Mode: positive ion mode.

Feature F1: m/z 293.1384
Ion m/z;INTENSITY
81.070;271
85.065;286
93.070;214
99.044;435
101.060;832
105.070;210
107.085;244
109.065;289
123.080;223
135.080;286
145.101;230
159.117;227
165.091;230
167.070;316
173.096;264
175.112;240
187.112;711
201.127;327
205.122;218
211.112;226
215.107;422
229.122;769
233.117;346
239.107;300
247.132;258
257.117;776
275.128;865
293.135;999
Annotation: No annotation. RT 6.1 min.

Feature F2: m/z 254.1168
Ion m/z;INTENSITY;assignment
102.103;283;C4H12N3+
126.091;20;
128.026;28;C6H7ClN+ (*Nc1ccc(Cl)cc1)
153.021;103;C7H6ClN2+
170.048;999;C7H9ClN3+ (*N=C(N)Nc1ccc(Cl)cc1)
195.043;29;C8H8ClN4+
254.117;547;precursor
Annotation: Proguanil, C11H16ClN5, [M+H]+, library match (level 2). SMILES C(C)(C)N=C(N)N=C(N)Nc1ccc(Cl)cc1. Belongs to Organonitrogen compounds. RT 6.1 min.

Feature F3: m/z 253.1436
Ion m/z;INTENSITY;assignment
85.065;144;C5H9O+
93.070;167;C7H9+
95.085;167;C7H11+
97.065;251;C6H9O+
105.070;148;C8H9+
107.086;161;C8H11+
109.065;119;C7H9O+
111.080;280;C7H11O+
119.086;158;C9H11+
123.080;177;C8H11O+
125.096;343;C8H13O+
133.101;172;C10H13+
137.096;104;C9H13O+
139.076;108;C8H11O2+
147.117;131;C11H15+
151.075;171;C9H11O2+
151.112;166;C10H15O+
161.060;169;
161.096;125;C11H13O+
175.112;179;C12H15O+
189.127;286;C13H17O+
193.086;163;C11H13O3+
193.122;306;C12H17O2+
207.138;883;C13H19O2+
217.122;494;C14H17O2+
235.133;999;C14H19O3+
235.167;142;
253.143;810;precursor
Annotation: Ion C14H21O4+, likely [M+H]+ of C14H20O4; structure open. RT 6.1 min.

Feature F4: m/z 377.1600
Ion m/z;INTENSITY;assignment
81.070;227;C6H9+
107.085;439;C8H11+
109.065;284;C7H9O+
119.085;217;C9H11+
121.101;207;
123.080;220;C8H11O+
135.080;531;C9H11O+
153.091;411;C9H13O2+
161.096;209;C11H13O+
187.112;232;C13H15O+
191.034;484;C10H7O4+
229.122;209;C15H17O2+
253.122;301;C17H17O2+
271.133;261;C17H19O3+
281.117;322;C18H17O3+
285.148;251;C18H21O3+
295.133;245;C19H19O3+
299.128;812;C18H19O4+
313.143;445;C19H21O4+
313.180;264;
317.139;219;C18H21O5+
331.154;430;C19H23O5+
341.139;425;C20H21O5+
341.176;216;
359.149;768;C20H23O6+
359.187;356;
360.184;240;
377.158;999;precursor
Annotation: Ion formula C20H25O7+; adduct and structure open. RT 6.1 min.

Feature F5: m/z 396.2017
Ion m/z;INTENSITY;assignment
107.086;129;C8H11+
109.065;141;C7H9O+
123.080;142;C8H11O+
135.080;137;C9H11O+
151.075;139;C9H11O2+
185.080;139;C9H13O4+
189.091;140;C12H13O2+
213.127;123;C15H17O+
217.122;127;C14H17O2+
255.138;185;C17H19O2+
269.154;181;C18H21O2+
271.168;137;C18H23O2+
273.148;193;C17H21O3+
283.133;131;C18H19O3+
287.128;122;C17H19O4+
287.164;164;C18H23O3+
297.148;211;C19H21O3+
301.144;213;C18H21O4+
315.159;450;C19H23O4+
319.154;202;C18H23O5+
325.143;143;C20H21O4+
333.133;184;C18H21O6+
333.170;378;C19H25O5+
343.154;493;C20H23O5+
361.127;297;
361.165;999;C20H25O6+
379.137;256;
379.176;621;C20H27O7+
Annotation: Ion C20H30NO7+, likely [M+NH4]+ of C20H26O7; structure open. RT 6.1 min.

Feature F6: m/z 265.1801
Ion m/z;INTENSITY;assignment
81.070;162;C6H9+
83.049;276;C5H7O+
95.049;316;C6H7O+
101.060;188;C5H9O2+
107.086;240;C8H11+
109.065;237;C7H9O+
109.101;251;C8H13+
119.086;172;C9H11+
121.101;185;
133.101;213;C10H13+
145.101;223;C11H13+
149.096;169;C10H13O+
159.117;237;C12H15+
161.096;172;C11H13O+
163.112;177;C11H15O+
165.127;999;C11H17O+
173.096;172;
177.091;170;C11H13O2+
187.112;222;C13H15O+
191.106;239;C12H15O2+
201.127;228;C14H17O+
205.085;162;
205.122;249;C13H17O2+
219.138;301;C14H19O2+
229.122;212;
247.133;480;
247.169;279;C16H23O2+
265.180;681;precursor
Annotation: Ion formula C16H25O3+; adduct and structure open. RT 6.1 min.

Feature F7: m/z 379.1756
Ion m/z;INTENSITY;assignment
81.070;158;C6H9+
93.070;159;C7H9+
95.049;163;C6H7O+
95.086;166;C7H11+
107.086;230;C8H11+
109.065;248;C7H9O+
119.085;178;C9H11+
121.101;214;
123.080;214;C8H11O+
125.060;155;C7H9O2+
135.080;176;C9H11O+
145.101;205;C11H13+
147.080;164;C10H11O+
157.101;161;C12H13+
161.096;166;C11H13O+
173.096;168;C12H13O+
213.127;165;C15H17O+
227.143;151;C16H19O+
255.138;194;C17H19O2+
269.154;208;C18H21O2+
273.148;232;C17H21O3+
297.148;281;C19H21O3+
301.143;237;C18H21O4+
315.159;393;C19H23O4+
333.170;275;C19H25O5+
343.154;356;C20H23O5+
361.165;638;C20H25O6+
379.175;999;precursor
Annotation: Ion C20H27O7+, likely [M+H]+ of C20H26O7; structure open. RT 6.1 min.

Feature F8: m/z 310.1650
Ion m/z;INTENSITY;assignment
81.070;24;
85.065;24;
99.044;36;
101.060;999;C5H9O2+
109.065;25;
127.075;28;
167.070;54;C9H11O3+
187.112;50;C13H15O+
201.127;23;
215.107;35;
229.122;102;C15H17O2+
233.117;26;
239.107;50;C16H15O2+
242.094;22;
247.133;28;
257.117;143;C16H17O3+
275.128;191;C16H19O4+
293.139;136;C16H21O5+
293.196;26;
Annotation: Ion C16H24NO5+, likely [M+NH4]+ of C16H20O5; structure open. RT 6.1 min.

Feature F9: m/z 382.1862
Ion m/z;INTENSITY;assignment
95.049;154;C6H7O+
107.085;166;C8H11+
109.065;218;C7H9O+
123.080;193;C8H11O+
133.101;160;C10H13+
135.080;166;C9H11O+
147.080;160;C10H11O+
191.106;169;C12H15O2+
199.112;157;C14H15O+
231.137;155;C15H19O2+
241.123;211;C16H17O2+
255.138;183;C17H19O2+
259.133;256;C16H19O3+
273.149;234;C17H21O3+
283.133;226;C18H19O3+
283.169;216;
287.128;234;C17H19O4+
301.143;455;C18H21O4+
301.179;179;
305.138;210;C17H21O5+
311.164;169;
319.154;599;C18H23O5+
329.138;436;C19H21O5+
329.175;364;
347.149;999;C19H23O6+
347.186;429;
365.159;997;C19H25O7+
365.197;195;
Annotation: Ion C19H28NO7+, likely [M+NH4]+ of C19H24O7; structure open. RT 6.1 min.

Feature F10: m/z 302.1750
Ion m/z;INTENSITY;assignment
107.049;81;C7H7O+
135.080;999;C9H11O+
168.102;24;
267.138;108;C18H19O2+
270.132;27;
302.175;605;precursor
Annotation: Ion formula C18H24NO3+; adduct and structure open. Class: Benzene and substituted derivatives. RT 6.0 min.

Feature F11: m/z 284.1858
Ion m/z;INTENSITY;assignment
95.086;83;C7H11+
99.044;79;C5H7O2+
107.085;86;C8H11+
109.101;999;C8H13+
119.086;75;C9H11+
123.080;78;C8H11O+
125.096;90;C8H13O+
129.018;76;C5H5O4+
151.075;78;C9H11O2+
157.101;71;C12H13+
165.091;117;C10H13O2+
175.112;122;C12H15O+
175.148;74;C13H19+
185.132;65;C14H17+
189.091;108;C12H13O2+
191.107;67;C12H15O2+
203.106;64;C13H15O2+
203.143;205;C14H19O+
207.102;287;C12H15O3+
221.120;83;
221.154;386;C14H21O2+
225.112;383;C12H17O4+
231.103;133;
231.138;270;C15H19O2+
249.112;235;
249.149;917;C15H21O3+
267.123;203;
267.159;264;C15H23O4+
Annotation: Ion C15H26NO4+, likely [M+NH4]+ of C15H22O4; structure open. RT 6.1 min.

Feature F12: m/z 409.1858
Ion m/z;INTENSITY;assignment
81.070;38;
95.049;39;
95.086;94;C7H11+
107.086;39;
109.065;56;C7H9O+
119.086;36;
123.080;457;C8H11O+
133.101;35;
135.080;40;C9H11O+
149.096;43;C10H13O+
151.075;999;C9H11O2+
161.096;37;
163.075;42;C10H11O2+
163.112;38;
173.096;37;
177.090;42;C11H13O2+
183.065;108;C9H11O4+
191.107;37;
193.122;35;
217.122;46;C14H17O2+
235.132;111;C14H19O3+
327.160;34;
331.155;34;
345.171;40;
363.181;41;C20H27O6+
373.164;48;C21H25O6+
391.175;109;C21H27O7+
392.177;34;
Annotation: Ion C21H29O8+, likely [M+H]+ of C21H28O8; structure open. RT 6.0 min.

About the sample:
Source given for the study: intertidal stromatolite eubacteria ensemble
Acquired on: Q Exactive
Sample: method: C18 reverse phase, positive ESI, Q Exactive; setting: stromatolite barrage pool; material: pool water (dissolved organic matter); site: S2
Title: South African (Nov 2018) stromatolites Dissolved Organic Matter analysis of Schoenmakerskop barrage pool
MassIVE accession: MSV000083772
